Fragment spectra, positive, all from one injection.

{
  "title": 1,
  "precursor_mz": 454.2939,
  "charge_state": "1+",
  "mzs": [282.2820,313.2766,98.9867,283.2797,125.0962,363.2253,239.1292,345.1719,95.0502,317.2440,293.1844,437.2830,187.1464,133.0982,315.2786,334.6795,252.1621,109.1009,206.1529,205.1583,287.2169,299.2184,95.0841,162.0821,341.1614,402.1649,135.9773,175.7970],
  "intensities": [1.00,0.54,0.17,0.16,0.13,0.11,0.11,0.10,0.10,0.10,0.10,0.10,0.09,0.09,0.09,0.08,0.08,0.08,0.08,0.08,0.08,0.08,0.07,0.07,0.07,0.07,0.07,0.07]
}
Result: Level 3: LPE 16:0 | C21H44NO7P | [M+H]+. Branching and the place of the chain on the backbone are not determined. tR 5.1 min.
Assigned peaks: 239.1292 C13H19O4+; 205.1583 C14H21O+; 125.0962 C8H13O+; 109.1009 C8H13+; 95.0502 C6H7O+

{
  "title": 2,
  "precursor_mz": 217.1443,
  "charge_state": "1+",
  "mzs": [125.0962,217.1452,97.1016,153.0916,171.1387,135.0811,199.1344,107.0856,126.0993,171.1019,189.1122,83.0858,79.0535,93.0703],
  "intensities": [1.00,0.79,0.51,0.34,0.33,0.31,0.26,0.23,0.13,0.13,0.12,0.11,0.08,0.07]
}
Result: Ion formula C11H21O4+; adduct and structure open. (p = 1.00). tR 3.7 min.
Assigned peaks: 217.1452 C11H21O4+ (precursor); 199.1344 C11H19O3+ (H2O lost); 189.1122 C9H17O4+ (C2H4 lost); 171.1387 C10H19O2+ (CH2O2 lost); 171.1019 C9H15O3+ (C2H6O lost); 153.0916 C9H13O2+ (C2H8O2 lost); 135.0811 C9H11O+ (C2H10O3 lost); 125.0962 C8H13O+ (C3H8O3 lost); 107.0856 C8H11+; 97.1016 C7H13+; 93.0703 C7H9+; 83.0858 C6H11+; 79.0535 C6H7+

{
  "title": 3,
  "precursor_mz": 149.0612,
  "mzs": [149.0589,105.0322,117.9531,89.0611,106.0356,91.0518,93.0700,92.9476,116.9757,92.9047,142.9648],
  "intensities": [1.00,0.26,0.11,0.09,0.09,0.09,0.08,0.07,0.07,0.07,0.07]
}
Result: No confident match or formula. tR 6.7 min.

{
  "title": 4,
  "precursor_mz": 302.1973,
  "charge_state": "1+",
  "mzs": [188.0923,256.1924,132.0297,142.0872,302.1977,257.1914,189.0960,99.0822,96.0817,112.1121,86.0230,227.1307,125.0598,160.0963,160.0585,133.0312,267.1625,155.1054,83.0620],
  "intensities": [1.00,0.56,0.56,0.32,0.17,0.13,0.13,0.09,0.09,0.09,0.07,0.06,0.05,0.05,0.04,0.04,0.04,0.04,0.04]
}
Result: Likely formula C15H27NO5 ([M+H]+, ion C15H28NO5+). Class: Carboxylic acids and derivatives. (p = 0.95). tR 3.1 min.
Assigned peaks: 302.1977 C15H28NO5+ (precursor); 256.1924 C14H26NO3+ (CH2O2 lost); 188.0923 C8H14NO4+; 160.0963 C7H14NO3+; 142.0872 C7H12NO2+; 132.0297 C4H6NO4+; 125.0598 C7H9O2+; 112.1121 C7H14N+; 96.0817 C6H10N+; 86.0230 C3H4NO2+

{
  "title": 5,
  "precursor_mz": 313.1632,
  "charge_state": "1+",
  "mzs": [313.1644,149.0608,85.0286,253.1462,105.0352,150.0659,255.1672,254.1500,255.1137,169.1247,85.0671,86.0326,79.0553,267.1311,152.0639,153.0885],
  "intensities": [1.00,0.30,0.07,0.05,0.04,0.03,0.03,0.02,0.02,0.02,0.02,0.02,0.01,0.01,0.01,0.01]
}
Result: Likely formula C14H26O6 ([M+Na]+, ion C14H26NaO6+). Another ion of the same compound would help confirm this. (p = 0.93). tR 3.4 min.
Assigned peaks: 313.1644 C14H26NaO6+ (precursor); 153.0885 C7H14NaO2+; 149.0608 C9H9O2+; 85.0286 C4H5O2+; 79.0553 C6H7+

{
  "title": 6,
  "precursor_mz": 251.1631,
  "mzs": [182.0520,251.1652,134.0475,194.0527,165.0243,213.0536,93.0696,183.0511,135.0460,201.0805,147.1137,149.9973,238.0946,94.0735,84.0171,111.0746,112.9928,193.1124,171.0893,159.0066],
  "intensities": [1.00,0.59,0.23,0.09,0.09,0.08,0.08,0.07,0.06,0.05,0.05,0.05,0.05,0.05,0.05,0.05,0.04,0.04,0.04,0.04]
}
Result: Not annotated. tR 3.4 min.

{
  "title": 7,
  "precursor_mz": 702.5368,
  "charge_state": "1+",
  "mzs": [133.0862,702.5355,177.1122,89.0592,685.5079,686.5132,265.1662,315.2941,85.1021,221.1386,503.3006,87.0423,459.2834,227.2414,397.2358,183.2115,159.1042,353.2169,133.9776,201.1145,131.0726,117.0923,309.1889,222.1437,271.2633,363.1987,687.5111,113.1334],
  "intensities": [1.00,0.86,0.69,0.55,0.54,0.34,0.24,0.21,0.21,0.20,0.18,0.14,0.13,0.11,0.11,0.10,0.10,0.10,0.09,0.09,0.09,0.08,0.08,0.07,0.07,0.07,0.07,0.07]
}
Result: Ion formula C35H76NO12+; adduct and structure open. Class: Organooxygen compounds. (p = 0.98). tR 6.3 min.
Assigned peaks: 702.5355 C35H76NO12+ (precursor); 459.2834 C20H43O11+; 353.2169 C16H33O8+; 315.2941 C22H37N+•; 271.2633 C17H35O2+; 265.1662 C12H25O6+; 221.1386 C10H21O5+; 183.2115 C13H27+; 177.1122 C8H17O4+; 133.0862 C6H13O3+; 117.0923 C6H13O2+; 113.1334 C8H17+; 89.0592 C4H9O2+; 85.1021 C6H13+

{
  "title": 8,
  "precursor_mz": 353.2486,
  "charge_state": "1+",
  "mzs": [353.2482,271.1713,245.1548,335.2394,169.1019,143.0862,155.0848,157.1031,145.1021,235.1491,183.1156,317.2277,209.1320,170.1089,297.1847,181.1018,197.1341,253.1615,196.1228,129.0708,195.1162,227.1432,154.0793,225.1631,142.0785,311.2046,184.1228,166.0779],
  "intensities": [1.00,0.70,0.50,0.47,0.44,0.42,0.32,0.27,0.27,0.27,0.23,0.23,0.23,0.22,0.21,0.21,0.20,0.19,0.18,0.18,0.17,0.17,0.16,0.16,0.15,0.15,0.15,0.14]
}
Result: Ion formula C24H33O2+; adduct and structure open. Class: Steroids and steroid derivatives. (p = 1.00). tR 3.6 min.
Assigned peaks: 353.2482 C24H33O2+ (precursor); 335.2394 C24H31O+ (H2O lost); 317.2277 C24H29+ (2 H2O lost); 297.1847 C20H25O2+ (C4H8 lost); 271.1713 C18H23O2+ (C6H10 lost); 245.1548 C16H21O2+; 235.1491 C18H19+; 227.1432 C16H19O+; 209.1320 C16H17+; 181.1018 C14H13+; 170.1089 C13H14+•; 169.1019 C13H13+; 166.0779 C13H10+•; 145.1021 C11H13+; 143.0862 C11H11+; 142.0785 C11H10+•; 129.0708 C10H9+

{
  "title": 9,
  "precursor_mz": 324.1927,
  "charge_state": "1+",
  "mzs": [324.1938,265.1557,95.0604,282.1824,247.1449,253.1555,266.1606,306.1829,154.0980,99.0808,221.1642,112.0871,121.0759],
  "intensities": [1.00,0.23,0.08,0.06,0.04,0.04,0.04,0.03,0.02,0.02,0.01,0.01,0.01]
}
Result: Tentative composition C16H26N3O4+. (p = 0.83). tR 2.8 min.
Assigned peaks: 324.1938 C16H26N3O4+ (precursor); 306.1829 C16H24N3O3+ (H2O lost); 282.1824 C14H24N3O3+ (C2H2O lost); 265.1557 C14H21N2O3+ (C2H5NO lost); 253.1555 C13H21N2O3+ (C3H5NO lost); 247.1449 C14H19N2O2+ (C2H7NO2 lost); 154.0980 C7H12N3O+; 121.0759 C7H9N2+; 112.0871 C5H10N3+; 99.0808 C6H11O+; 95.0604 C5H7N2+

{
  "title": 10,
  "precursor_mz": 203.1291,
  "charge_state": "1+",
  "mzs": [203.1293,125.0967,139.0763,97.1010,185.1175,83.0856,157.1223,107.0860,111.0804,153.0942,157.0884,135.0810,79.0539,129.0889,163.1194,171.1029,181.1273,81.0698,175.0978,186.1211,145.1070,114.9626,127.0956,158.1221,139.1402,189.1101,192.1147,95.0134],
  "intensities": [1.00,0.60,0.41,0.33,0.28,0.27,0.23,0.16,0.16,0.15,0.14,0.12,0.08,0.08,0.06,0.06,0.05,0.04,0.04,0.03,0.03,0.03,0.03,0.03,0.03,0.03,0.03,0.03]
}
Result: Likely formula C10H18O4 ([M+H]+, ion C10H19O4+). (p = 0.94). tR 3.4 min.
Ranked candidates for C10H18O4 [M+H]+: COC(=O)CCCCCCCC(=O)O (0.48); Sebacic acid, O=C(O)CCCCCCCCC(=O)O (0.19); other (0.33)
Assigned peaks: 203.1293 C10H19O4+ (precursor); 185.1175 C10H17O3+ (H2O lost); 175.0978 C8H15O4+ (C2H4 lost); 171.1029 C9H15O3+ (CH4O lost); 157.1223 C9H17O2+ (CH2O2 lost); 139.0763 C8H11O2+ (C2H8O2 lost); 135.0810 C9H11O+ (CH8O3 lost); 125.0967 C8H13O+ (C2H6O3 lost); 111.0804 C7H11O+ (C3H8O3 lost); 107.0860 C8H11+ (C2H8O4 lost); 97.1010 C7H13+; 95.0134 C5H3O2+; 83.0856 C6H11+; 81.0698 C6H9+; 79.0539 C6H7+

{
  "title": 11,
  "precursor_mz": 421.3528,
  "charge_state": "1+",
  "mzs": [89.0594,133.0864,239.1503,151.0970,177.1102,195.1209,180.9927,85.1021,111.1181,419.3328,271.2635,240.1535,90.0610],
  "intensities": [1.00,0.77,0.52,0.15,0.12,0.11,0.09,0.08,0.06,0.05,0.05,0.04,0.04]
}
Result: Likely formula C23H48O6 ([M+H]+, ion C23H49O6+). Class: Organooxygen compounds. (p = 0.92). tR 6.4 min.
Ranked candidates for C23H48O6 [M+H]+: 2-[2-[2-[2-(2-tridecoxyethoxy)ethoxy]ethoxy]ethoxy]ethanol, CCCCCCCCCCCCCOCCOCCOCCOCCOCCO (0.46); CC(C)CC(C)CC(C)CC(C)COCCOCCOCCOCCOCCO (0.04); CC(C)CC(C)CCCC(C)CCOCCOCCOCCOCCOCCO (0.03); other (0.47)
Assigned peaks: 271.2635 C17H35O2+; 239.1503 C10H23O6+; 151.0970 C6H15O4+; 85.1021 C6H13+

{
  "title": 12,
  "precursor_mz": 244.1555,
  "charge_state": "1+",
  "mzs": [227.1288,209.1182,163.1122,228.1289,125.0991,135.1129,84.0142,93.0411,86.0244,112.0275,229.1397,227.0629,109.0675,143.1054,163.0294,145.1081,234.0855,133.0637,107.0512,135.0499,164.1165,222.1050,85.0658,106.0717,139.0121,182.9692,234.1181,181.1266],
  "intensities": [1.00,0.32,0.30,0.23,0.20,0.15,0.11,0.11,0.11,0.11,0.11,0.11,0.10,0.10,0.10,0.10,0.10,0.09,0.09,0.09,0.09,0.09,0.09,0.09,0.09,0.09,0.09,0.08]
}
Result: Ion formula C12H22NO4+; adduct and structure open. (p = 0.98). tR 3.3 min.
Assigned peaks: 227.1288 C12H19O4+ (NH3 lost); 209.1182 C12H17O3+ (H2O + NH3 lost); 163.1122 C11H15O+ (CH7NO3 lost); 85.0658 C5H9O+

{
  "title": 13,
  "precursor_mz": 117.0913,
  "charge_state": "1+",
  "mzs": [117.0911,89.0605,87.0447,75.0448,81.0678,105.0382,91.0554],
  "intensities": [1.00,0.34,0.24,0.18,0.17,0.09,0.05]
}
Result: Likely formula C6H12O2 ([M+H]+, ion C6H13O2+). Class: Fatty Acyls. (p = 0.96). tR 3.2 min.
Ranked candidates for C6H12O2 [M+H]+: hexanoate, CCCCCC(=O)O (0.37); 4-Methylvaleric acid, CC(C)CCC(=O)O (0.07); 2-Methylvaleric Acid, CCCC(C)C(=O)O (0.04); 2,2-dimethylbutyric acid, CCC(C)(C)C(=O)O (0.03); 2-ethylbutyric acid, CCC(CC)C(=O)O (0.03); other (0.46)
Assigned peaks: 117.0911 C6H13O2+ (precursor); 89.0605 C4H9O2+ (C2H4 lost); 87.0447 C4H7O2+ (C2H6 lost); 75.0448 C3H7O2+ (C3H6 lost)

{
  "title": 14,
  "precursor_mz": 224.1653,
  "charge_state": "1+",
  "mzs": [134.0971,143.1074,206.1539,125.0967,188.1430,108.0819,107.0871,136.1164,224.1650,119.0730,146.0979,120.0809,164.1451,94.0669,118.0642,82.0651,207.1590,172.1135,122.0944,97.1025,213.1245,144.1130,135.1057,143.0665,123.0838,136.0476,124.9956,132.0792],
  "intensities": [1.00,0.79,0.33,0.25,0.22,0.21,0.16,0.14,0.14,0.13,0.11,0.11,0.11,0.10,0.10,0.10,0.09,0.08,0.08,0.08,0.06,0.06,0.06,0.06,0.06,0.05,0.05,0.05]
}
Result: Likely formula C13H21NO2 ([M+H]+, ion C13H22NO2+). (p = 0.93). tR 3.6 min.
Assigned peaks: 224.1650 C13H22NO2+ (precursor); 206.1539 C13H20NO+ (H2O lost); 188.1430 C13H18N+ (2 H2O lost); 172.1135 C12H14N+ (CH8O2 lost); 143.1074 C8H15O2+ (C5H7N lost); 134.0971 C9H12N+ (C4H10O2 lost); 125.0967 C8H13O+ (C5H9NO lost); 120.0809 C8H10N+; 119.0730 C8H9N+•; 108.0819 C7H10N+; 82.0651 C5H8N+

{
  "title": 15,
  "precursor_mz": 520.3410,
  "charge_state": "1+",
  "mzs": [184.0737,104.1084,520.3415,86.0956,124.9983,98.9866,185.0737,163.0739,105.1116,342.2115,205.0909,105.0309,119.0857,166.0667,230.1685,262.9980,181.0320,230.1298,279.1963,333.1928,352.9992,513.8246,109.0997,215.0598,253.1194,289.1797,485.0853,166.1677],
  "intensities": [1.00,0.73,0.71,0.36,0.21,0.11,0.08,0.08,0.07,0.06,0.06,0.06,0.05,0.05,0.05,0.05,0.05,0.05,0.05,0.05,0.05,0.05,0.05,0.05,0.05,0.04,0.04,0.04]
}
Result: Fragments are those of a lysophosphatidylcholine. Mass fits LPC 18:2, C26H50NO7P, as [M+H]+. Double-bond position and branching are not determined. tR 5.0 min.
Assigned peaks: 520.3415 C26H51NO7P+ (precursor); 279.1963 C17H27O3+; 253.1194 C10H22O5P+; 184.0737 C5H15NO4P+; 119.0857 C9H11+

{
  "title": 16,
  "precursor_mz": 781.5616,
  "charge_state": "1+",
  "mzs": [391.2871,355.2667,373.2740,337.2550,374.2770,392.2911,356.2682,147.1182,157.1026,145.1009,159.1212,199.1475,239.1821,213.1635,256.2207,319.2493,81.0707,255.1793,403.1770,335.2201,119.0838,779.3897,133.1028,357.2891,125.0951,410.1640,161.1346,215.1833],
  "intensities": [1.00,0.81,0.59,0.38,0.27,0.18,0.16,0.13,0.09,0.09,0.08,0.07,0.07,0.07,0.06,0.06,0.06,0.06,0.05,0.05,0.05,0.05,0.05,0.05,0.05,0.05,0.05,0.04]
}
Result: Ion formula C48H77O8+; adduct and structure open. Class: Steroids and steroid derivatives. (p = 1.00). tR 4.3 min.
Assigned peaks: 403.1770 C22H27O7+; 391.2871 C24H39O4+; 373.2740 C24H37O3+; 337.2550 C24H33O+; 319.2493 C17H35O5+; 213.1635 C16H21+; 145.1009 C11H13+; 81.0707 C6H9+

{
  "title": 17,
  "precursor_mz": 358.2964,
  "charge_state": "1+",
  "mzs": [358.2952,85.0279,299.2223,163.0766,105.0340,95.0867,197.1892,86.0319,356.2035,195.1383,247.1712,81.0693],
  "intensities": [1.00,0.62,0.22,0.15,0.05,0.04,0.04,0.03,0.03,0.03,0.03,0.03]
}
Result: Ion formula C20H40NO4+; adduct and structure open. Class: Fatty Acyls. (p = 0.99). tR 4.3 min.
Assigned peaks: 358.2952 C20H40NO4+ (precursor); 299.2223 C17H31O4+ (C3H9N lost); 195.1383 C12H19O2+; 163.0766 C10H11O2+; 105.0340 C7H5O+; 95.0867 C7H11+; 85.0279 C4H5O2+; 81.0693 C6H9+

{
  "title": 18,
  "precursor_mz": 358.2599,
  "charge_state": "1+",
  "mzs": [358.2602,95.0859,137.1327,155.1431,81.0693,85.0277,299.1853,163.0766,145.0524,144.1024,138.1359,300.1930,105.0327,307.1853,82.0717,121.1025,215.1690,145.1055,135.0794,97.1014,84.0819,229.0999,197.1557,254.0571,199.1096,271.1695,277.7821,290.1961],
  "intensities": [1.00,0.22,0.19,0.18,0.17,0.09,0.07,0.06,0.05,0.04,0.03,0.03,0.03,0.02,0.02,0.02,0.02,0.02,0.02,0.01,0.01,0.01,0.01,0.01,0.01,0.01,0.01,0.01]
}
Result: Level 3: CAR 12:1;O | C19H35NO5 | [M+H]+. tR 3.4 min.
Assigned peaks: 358.2602 C19H36NO5+ (precursor); 299.1853 C16H27O5+ (C3H9N lost); 290.1961 C14H28NO5+ (C5H8 lost); 163.0766 C10H11O2+; 155.1431 C10H19O+; 145.0524 C9H7NO+•; 144.1024 C7H14NO2+; 137.1327 C10H17+; 97.1014 C7H13+; 95.0859 C7H11+; 85.0277 C4H5O2+; 84.0819 C5H10N+; 81.0693 C6H9+

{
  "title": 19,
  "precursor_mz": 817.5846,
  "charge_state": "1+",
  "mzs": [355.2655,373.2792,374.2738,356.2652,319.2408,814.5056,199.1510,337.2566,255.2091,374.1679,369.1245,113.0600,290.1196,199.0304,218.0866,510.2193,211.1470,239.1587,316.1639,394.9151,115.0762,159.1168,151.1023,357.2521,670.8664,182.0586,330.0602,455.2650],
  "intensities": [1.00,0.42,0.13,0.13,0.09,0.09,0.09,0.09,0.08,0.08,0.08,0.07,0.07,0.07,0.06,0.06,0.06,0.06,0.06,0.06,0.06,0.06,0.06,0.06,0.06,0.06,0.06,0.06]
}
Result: Ion formula C48H81O10+; adduct and structure open. (p = 0.94). tR 3.9 min.
Assigned peaks: 455.2650 C24H39O8+; 355.2655 C24H35O2+; 159.1168 C12H15+; 115.0762 C6H11O2+; 113.0600 C6H9O2+

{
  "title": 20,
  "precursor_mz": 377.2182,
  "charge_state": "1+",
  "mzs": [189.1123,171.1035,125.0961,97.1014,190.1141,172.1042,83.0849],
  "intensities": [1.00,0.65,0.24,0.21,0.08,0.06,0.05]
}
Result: Ion formula C18H33O8+; adduct and structure open. Class: Fatty Acyls. Another ion of the same compound would help confirm this. (p = 0.98). tR 3.0 min.
Assigned peaks: 189.1123 C9H17O4+; 125.0961 C8H13O+; 97.1014 C7H13+; 83.0849 C6H11+

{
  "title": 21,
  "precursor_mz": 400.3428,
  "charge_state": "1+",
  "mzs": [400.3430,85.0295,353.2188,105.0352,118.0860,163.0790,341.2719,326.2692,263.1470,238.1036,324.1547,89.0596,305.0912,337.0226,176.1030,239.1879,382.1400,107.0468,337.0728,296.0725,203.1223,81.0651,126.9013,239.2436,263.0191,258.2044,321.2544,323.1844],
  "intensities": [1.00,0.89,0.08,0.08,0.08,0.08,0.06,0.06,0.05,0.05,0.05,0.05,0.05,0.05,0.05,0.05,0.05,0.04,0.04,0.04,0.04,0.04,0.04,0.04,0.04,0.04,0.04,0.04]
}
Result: Ion formula C23H46NO4+; adduct and structure open. Class: Fatty Acyls. (p = 1.00). tR 5.4 min.
Assigned peaks: 400.3430 C23H46NO4+ (precursor); 326.2692 C19H36NO3+ (C4H10O lost); 118.0860 C5H12NO2+; 85.0295 C4H5O2+

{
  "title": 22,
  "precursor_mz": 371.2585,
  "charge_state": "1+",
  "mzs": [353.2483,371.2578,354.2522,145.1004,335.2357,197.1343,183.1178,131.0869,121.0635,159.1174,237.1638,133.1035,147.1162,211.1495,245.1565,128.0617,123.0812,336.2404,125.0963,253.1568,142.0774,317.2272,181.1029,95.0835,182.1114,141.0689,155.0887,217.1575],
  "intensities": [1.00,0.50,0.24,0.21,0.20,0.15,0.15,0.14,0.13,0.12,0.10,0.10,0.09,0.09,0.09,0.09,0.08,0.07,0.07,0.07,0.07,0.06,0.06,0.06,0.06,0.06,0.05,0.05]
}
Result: Ion formula C24H35O3+; adduct and structure open. (p = 1.00). tR 3.2 min.
Assigned peaks: 371.2578 C24H35O3+ (precursor); 353.2483 C24H33O2+ (H2O lost); 317.2272 C24H29+ (3 H2O lost); 237.1638 C18H21+; 211.1495 C16H19+; 183.1178 C14H15+; 159.1174 C12H15+; 125.0963 C8H13O+; 123.0812 C8H11O+

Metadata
Organism or sample type: Homo sapiens
Instrument: maXis
This injection: clinical group: rotavirus vaccine responder; extract: 90% ethanol; material: stool; treatment: antibiotic use: Never; cesarean delivery: Yes
Study: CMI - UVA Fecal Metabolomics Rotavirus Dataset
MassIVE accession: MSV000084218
